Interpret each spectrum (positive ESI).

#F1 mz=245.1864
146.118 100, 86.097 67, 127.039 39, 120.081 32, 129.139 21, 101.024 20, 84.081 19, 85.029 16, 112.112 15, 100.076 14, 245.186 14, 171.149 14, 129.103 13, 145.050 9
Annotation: Likely formula C12H24N2O3 ([M+H]+, ion C12H25N2O3+). Estimated probability 0.96. It comes off at 2.5 min.
Ranked candidates for C12H24N2O3 [M+H]+: H-Leu-Ile-OH, CCC(C)C(NC(=O)C(N)CC(C)C)C(=O)O (0.06); Leucylleucine, CC(C)CC(N)C(=O)NC(CC(C)C)C(=O)O (0.05); 2-(6-aminohexanoylamino)-4-methylpentanoic acid, CC(C)CC(NC(=O)CCCCCN)C(=O)O (0.04); Isoleucylisoleucine, CCC(C)C(N)C(=O)NC(C(=O)O)C(C)CC (0.03); none of these (0.82)
Peaks: 84.081 C5H10N+; 85.029 C4H5O2+; 86.097 C5H12N+; 100.076 C5H10NO+; 101.024 C4H5O3+; 112.112 C7H14N+; 120.081 C8H10N+; 127.039 C6H7O3+; 129.103 C6H13N2O+; 129.139 C7H17N2+; 146.118 C7H16NO2+; 171.149 C9H19N2O+; 245.186 C12H25N2O3+ (precursor)

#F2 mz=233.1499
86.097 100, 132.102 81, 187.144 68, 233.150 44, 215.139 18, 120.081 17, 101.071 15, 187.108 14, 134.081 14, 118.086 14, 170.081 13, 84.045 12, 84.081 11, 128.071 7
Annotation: Likely formula C10H20N2O4 ([M+H]+, ion C10H21N2O4+). Estimated probability 0.96. It comes off at 0.7 min.
Ranked candidates for C10H20N2O4 [M+H]+: Threonylleucine, CC(C)CC(NC(=O)C(N)C(C)O)C(=O)O (0.06); Thr-Ile, CCC(C)C(NC(=O)C(N)C(C)O)C(=O)O (0.04); none of these (0.90)
Peaks: 84.045 C4H6NO+; 84.081 C5H10N+; 86.097 C5H12N+; 101.071 C4H9N2O+; 118.086 C5H12NO2+; 120.081 C8H10N+; 128.071 C6H10NO2+; 132.102 C6H14NO2+; 134.081 C5H12NO3+; 170.081 C8H12NO3+; 187.108 C8H15N2O3+; 187.144 C9H19N2O2+; 215.139 C10H19N2O3+; 233.150 C10H21N2O4+ (precursor)

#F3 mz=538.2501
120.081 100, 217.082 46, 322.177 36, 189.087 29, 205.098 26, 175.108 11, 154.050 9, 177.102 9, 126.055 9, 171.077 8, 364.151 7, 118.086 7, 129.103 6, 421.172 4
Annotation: Likely formula C24H35N5O9 ([M+H]+, ion C24H36N5O9+). Likely class: Polypeptides. Estimated probability 0.92. It comes off at 2.4 min.
Ranked candidates for C24H35N5O9 [M+H]+: CC(C)C(NC(=O)CNC(=O)C(Cc1ccccc1)NC(=O)C(CCC(=O)O)NC(=O)C(N)CO)C(=O)O (in silico) (0.17); none of these (0.83)
Peaks: 118.086 C5H12NO2+; 120.081 C8H10N+; 126.055 C6H8NO2+; 129.103 C6H13N2O+; 154.050 C7H8NO3+; 171.077 C7H11N2O3+; 175.108 C7H15N2O3+; 177.102 C10H13N2O+; 189.087 C7H13N2O4+; 205.098 C11H13N2O2+; 217.082 C8H13N2O5+; 322.177 C16H24N3O4+; 364.151 C17H22N3O6+; 421.172 C19H25N4O7+

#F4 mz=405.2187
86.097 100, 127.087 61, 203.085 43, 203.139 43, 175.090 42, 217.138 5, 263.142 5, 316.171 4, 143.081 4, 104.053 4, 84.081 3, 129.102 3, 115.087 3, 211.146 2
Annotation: Likely formula C17H32N4O5S ([M+H]+, ion C17H33N4O5S+). Estimated probability 0.99. It comes off at 2.0 min.
Peaks: 86.097 C5H12N+; 127.087 C6H11N2O+; 175.090 C7H15N2OS+; 203.139 C9H19N2O3+; 217.138 C10H21N2OS+; 263.142 C11H23N2O3S+

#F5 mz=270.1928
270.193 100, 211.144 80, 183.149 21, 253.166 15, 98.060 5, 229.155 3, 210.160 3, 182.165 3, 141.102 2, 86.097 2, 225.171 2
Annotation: Likely formula C12H23N5O2 ([M+H]+, ion C12H24N5O2+). Likely class: Carboxylic acids and derivatives. Estimated probability 0.97. It comes off at 1.1 min.
Ranked candidates for C12H23N5O2 [M+H]+: cyclo(L-Leu-Arg), CC(C)CC1NC(=O)C(CCCNC(=N)N)NC1=O (0.44); CCC(C)C1NC(=O)C(CCCNC(=N)N)NC1=O (in silico) (0.07); none of these (0.49)
Peaks: 98.060 C5H8NO+; 183.149 C10H19N2O+; 211.144 C11H19N2O2+; 253.166 C12H21N4O2+; 270.193 C12H24N5O2+ (precursor)

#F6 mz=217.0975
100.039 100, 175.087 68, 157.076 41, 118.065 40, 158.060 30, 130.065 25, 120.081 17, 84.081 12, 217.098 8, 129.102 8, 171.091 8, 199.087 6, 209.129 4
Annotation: Composition C12H13N2O2+; not identified further. Estimated probability 1.00. It comes off at 2.4 min.
Peaks: 100.039 C4H6NO2+; 118.065 C8H8N+; 120.081 C8H10N+; 130.065 C9H8N+; 157.076 C10H9N2+; 158.060 C10H8NO+; 171.091 C11H11N2+; 175.087 C10H11N2O+; 199.087 C12H11N2O+; 217.098 C12H13N2O2+ (precursor)

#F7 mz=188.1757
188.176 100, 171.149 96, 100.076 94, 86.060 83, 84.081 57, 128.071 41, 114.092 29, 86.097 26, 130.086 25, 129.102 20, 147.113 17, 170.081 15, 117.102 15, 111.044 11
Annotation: Likely formula C9H21N3O ([M+H]+, ion C9H22N3O+). Estimated probability 0.96. It comes off at 0.6 min.
Ranked candidates for C9H21N3O [M+H]+: N1-Acetylspermidine, CC(=O)NCCCNCCCCN (0.11); none of these (0.89)
Peaks: 84.081 C5H10N+; 86.060 C4H8NO+; 86.097 C5H12N+; 100.076 C5H10NO+; 114.092 C6H12NO+; 117.102 C5H13N2O+; 129.102 C6H13N2O+; 171.149 C9H19N2O+; 188.176 C9H22N3O+ (precursor)

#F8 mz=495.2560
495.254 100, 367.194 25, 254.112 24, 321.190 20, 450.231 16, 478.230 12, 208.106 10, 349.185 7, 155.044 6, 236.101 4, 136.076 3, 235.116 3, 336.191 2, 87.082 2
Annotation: Likely formula C20H36N6O7 ([M+Na]+, ion C20H36N6NaO7+). Estimated probability 0.95. It comes off at 1.6 min.
Peaks: 136.076 C8H10NO+; 155.044 C4H8N2NaO3+; 208.106 C8H15N3NaO2+; 235.116 C9H16N4NaO2+; 236.101 C9H15N3NaO3+; 254.112 C9H17N3NaO4+; 349.185 C15H26N4NaO4+; 450.231 C19H33N5NaO6+; 495.254 C20H36N6NaO7+ (precursor)

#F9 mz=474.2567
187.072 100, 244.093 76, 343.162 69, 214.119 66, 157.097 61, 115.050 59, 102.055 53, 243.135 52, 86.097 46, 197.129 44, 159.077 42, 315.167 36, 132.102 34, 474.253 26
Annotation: Likely formula C20H35N5O8 ([M+H]+, ion C20H36N5O8+). Estimated probability 0.99. It comes off at 1.8 min.
Peaks: 86.097 C5H12N+; 102.055 C4H8NO2+; 115.050 C4H7N2O2+; 132.102 C6H14NO2+; 157.097 C7H13N2O2+; 159.077 C6H11N2O3+; 187.072 C7H11N2O4+; 197.129 C10H17N2O2+; 214.119 C9H16N3O3+; 243.135 C11H19N2O4+; 244.093 C9H14N3O5+; 315.167 C13H23N4O5+; 343.162 C14H23N4O6+; 474.253 C20H36N5O8+ (precursor)

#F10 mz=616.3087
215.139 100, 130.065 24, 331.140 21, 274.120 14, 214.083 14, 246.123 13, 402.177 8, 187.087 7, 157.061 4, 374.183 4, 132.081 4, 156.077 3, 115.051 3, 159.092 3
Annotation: Likely formula C29H41N7O8 ([M+H]+, ion C29H42N7O8+). Estimated probability 0.92. It comes off at 2.5 min.
Ranked candidates for C29H41N7O8 [M+H]+: CC(NC(=O)CNC(=O)C(Cc1c[nH]c2ccccc12)NC(=O)C(N)CO)C(=O)N1CCCC1C(=O)NC(C(=O)O)C(C)C (in silico) (0.13); none of these (0.87)
Peaks: 130.065 C9H8N+; 132.081 C9H10N+; 157.061 C6H9N2O3+; 187.087 C11H11N2O+; 214.083 C8H12N3O4+; 215.139 C10H19N2O3+; 402.177 C19H24N5O5+

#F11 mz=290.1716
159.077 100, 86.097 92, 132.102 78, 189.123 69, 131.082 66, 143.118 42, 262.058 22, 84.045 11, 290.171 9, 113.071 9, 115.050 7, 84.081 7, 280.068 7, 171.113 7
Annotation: Likely formula C12H23N3O5 ([M+H]+, ion C12H24N3O5+). Likely class: Carboxylic acids and derivatives. Estimated probability 1.00. It comes off at 1.4 min.
Ranked candidates for C12H23N3O5 [M+H]+: Thr-Gly-Leu, CC(C)CC(NC(=O)CNC(=O)C(N)C(C)O)C(=O)O (0.06); Thr-Gly-Ile, CCC(C)C(NC(=O)CNC(=O)C(N)C(C)O)C(=O)O (0.04); none of these (0.90)
Peaks: 84.045 C4H6NO+; 84.081 C5H10N+; 86.097 C5H12N+; 113.071 C5H9N2O+; 115.050 C4H7N2O2+; 131.082 C5H11N2O2+; 132.102 C6H14NO2+; 143.118 C7H15N2O+; 159.077 C6H11N2O3+; 171.113 C8H15N2O2+; 189.123 C8H17N2O3+; 290.171 C12H24N3O5+ (precursor)

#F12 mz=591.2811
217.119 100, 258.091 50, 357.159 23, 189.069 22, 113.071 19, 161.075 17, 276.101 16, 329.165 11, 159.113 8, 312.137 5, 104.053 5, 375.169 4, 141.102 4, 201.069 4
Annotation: Likely formula C24H42N6O9S ([M+H]+, ion C24H43N6O9S+). Likely class: Carboxylic acids and derivatives. Estimated probability 0.99. It comes off at 2.1 min.
Ranked candidates for C24H42N6O9S [M+H]+: CSCCC(NC(=O)CN)C(=O)NC(CO)C(=O)NC(C(=O)N1CCCC1C(=O)NC(C(=O)O)C(C)O)C(C)C (in silico) (0.17); none of these (0.83)
Peaks: 104.053 C4H10NS+; 113.071 C5H9N2O+; 159.113 C7H15N2O2+; 161.075 C6H13N2OS+; 217.119 C9H17N2O4+; 312.137 C14H22N3O3S+; 329.165 C14H25N4O3S+

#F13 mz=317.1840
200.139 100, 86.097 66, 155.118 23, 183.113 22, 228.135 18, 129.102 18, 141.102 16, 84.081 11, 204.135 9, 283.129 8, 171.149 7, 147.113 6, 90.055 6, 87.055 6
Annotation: Likely formula C13H24N4O5 ([M+H]+, ion C13H25N4O5+). Estimated probability 0.97. It comes off at 0.6 min.
Ranked candidates for C13H24N4O5 [M+H]+: Asn-Ile-Ala, CCC(C)C(NC(=O)C(N)CC(N)=O)C(=O)NC(C)C(=O)O (0.41); Asn-Leu-Ala, CC(C)CC(NC(=O)C(N)CC(N)=O)C(=O)NC(C)C(=O)O (0.07); none of these (0.52)
Peaks: 84.081 C5H10N+; 86.097 C5H12N+; 87.055 C3H7N2O+; 90.055 C3H8NO2+; 129.102 C6H13N2O+; 141.102 C7H13N2O+; 147.113 C6H15N2O2+; 155.118 C8H15N2O+; 171.149 C9H19N2O+; 183.113 C9H15N2O2+; 200.139 C9H18N3O2+; 204.135 C8H18N3O3+; 228.135 C10H18N3O3+

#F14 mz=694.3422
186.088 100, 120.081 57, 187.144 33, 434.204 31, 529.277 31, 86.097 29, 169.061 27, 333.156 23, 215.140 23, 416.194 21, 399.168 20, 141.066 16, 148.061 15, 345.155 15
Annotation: Likely formula C31H47N7O11 ([M+H]+, ion C31H48N7O11+). Estimated probability 0.99. It comes off at 2.5 min.
Peaks: 86.097 C5H12N+; 120.081 C8H10N+; 141.066 C6H9N2O2+; 148.061 C5H10NO4+; 169.061 C7H9N2O3+; 186.088 C7H12N3O3+; 187.144 C9H19N2O2+; 215.140 C10H19N2O3+; 416.194 C20H26N5O5+

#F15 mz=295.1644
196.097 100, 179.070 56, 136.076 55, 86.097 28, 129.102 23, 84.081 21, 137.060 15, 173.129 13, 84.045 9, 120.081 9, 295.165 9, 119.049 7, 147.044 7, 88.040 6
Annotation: Likely formula C15H22N2O4 ([M+H]+, ion C15H23N2O4+). Likely class: Carboxylic acids and derivatives. Estimated probability 0.97. It comes off at 2.1 min.
Ranked candidates for C15H22N2O4 [M+H]+: COC(=O)C(Cc1ccc(O)cc1)NC(=O)C(N)C(C)C (0.18); none of these (0.82)
Peaks: 84.045 C4H6NO+; 84.081 C5H10N+; 86.097 C5H12N+; 88.040 C3H6NO2+; 119.049 C8H7O+; 120.081 C8H10N+; 129.102 C6H13N2O+; 136.076 C8H10NO+; 137.060 C8H9O2+; 147.044 C9H7O2+; 173.129 C8H17N2O2+; 179.070 C10H11O3+; 196.097 C10H14NO3+; 295.165 C15H23N2O4+ (precursor)

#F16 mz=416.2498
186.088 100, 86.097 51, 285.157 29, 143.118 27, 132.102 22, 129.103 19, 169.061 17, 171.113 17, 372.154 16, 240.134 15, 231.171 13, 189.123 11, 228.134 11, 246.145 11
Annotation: Likely formula C18H33N5O6 ([M+H]+, ion C18H34N5O6+). Estimated probability 0.96. It comes off at 2.1 min.
Peaks: 86.097 C5H12N+; 129.103 C6H13N2O+; 132.102 C6H14NO2+; 143.118 C7H15N2O+; 169.061 C7H9N2O3+; 171.113 C8H15N2O2+; 186.088 C7H12N3O3+; 189.123 C8H17N2O3+; 228.134 C10H18N3O3+; 231.171 C11H23N2O3+; 240.134 C11H18N3O3+; 246.145 C10H20N3O4+; 285.157 C12H21N4O4+

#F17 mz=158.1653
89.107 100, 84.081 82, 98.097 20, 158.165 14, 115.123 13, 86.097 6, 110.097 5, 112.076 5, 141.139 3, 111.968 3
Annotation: Likely formula C8H19N3 ([M+H]+, ion C8H20N3+). Estimated probability 0.86. It comes off at 0.6 min.
Peaks: 84.081 C5H10N+; 86.097 C5H12N+; 89.107 C4H13N2+; 98.097 C6H12N+; 115.123 C6H15N2+; 158.165 C8H20N3+ (precursor)

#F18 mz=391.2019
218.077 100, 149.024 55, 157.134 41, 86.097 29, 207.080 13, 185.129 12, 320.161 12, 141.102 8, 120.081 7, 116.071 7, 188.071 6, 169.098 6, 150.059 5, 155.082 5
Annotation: Likely formula C16H30N4O5S ([M+H]+, ion C16H31N4O5S+). Estimated probability 0.94. It comes off at 2.0 min.
Ranked candidates for C16H30N4O5S [M+H]+: CSCCC(NC(=O)CNC(=O)C(CC(C)C)NC(=O)C(C)N)C(=O)O (in silico) (0.07); CCC(C)C(NC(=O)C(C)N)C(=O)NCC(=O)NC(CCSC)C(=O)O (in silico) (0.03); none of these (0.90)
Peaks: 86.097 C5H12N+; 116.071 C5H10NO2+; 120.081 C8H10N+; 141.102 C7H13N2O+; 149.024 C8H5O3+; 150.059 C5H12NO2S+; 155.082 C7H11N2O2+; 157.134 C8H17N2O+; 169.098 C8H13N2O2+; 185.129 C9H17N2O2+; 188.071 C11H10NO2+; 218.077 C7H12N3O5+

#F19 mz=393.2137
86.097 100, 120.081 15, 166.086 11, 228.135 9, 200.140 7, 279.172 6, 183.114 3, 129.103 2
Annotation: Likely formula C19H28N4O5 ([M+H]+, ion C19H29N4O5+). Estimated probability 1.00. It comes off at 2.7 min.
Ranked candidates for C19H28N4O5 [M+H]+: CC(C)CC(NC(=O)CNC(=O)CN)C(=O)NC(Cc1ccccc1)C(=O)O (in silico) (0.17); none of these (0.83)
Peaks: 86.097 C5H12N+; 120.081 C8H10N+; 166.086 C9H12NO2+; 200.140 C9H18N3O2+; 228.135 C10H18N3O3+; 279.172 C15H23N2O3+

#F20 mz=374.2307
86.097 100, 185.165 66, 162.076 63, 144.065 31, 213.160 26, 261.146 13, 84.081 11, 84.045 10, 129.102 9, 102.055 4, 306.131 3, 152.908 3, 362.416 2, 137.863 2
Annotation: Likely formula C17H31N3O6 ([M+H]+, ion C17H32N3O6+). Estimated probability 1.00. It comes off at 2.0 min.
Peaks: 84.045 C4H6NO+; 84.081 C5H10N+; 86.097 C5H12N+; 102.055 C4H8NO2+; 129.102 C6H13N2O+; 144.065 C6H10NO3+; 162.076 C6H12NO4+; 185.165 C10H21N2O+; 213.160 C11H21N2O2+

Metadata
Species: Bacillus subtilis
Acquired on: Q Exactive
Project: Bacillus-Fungus interaction IV
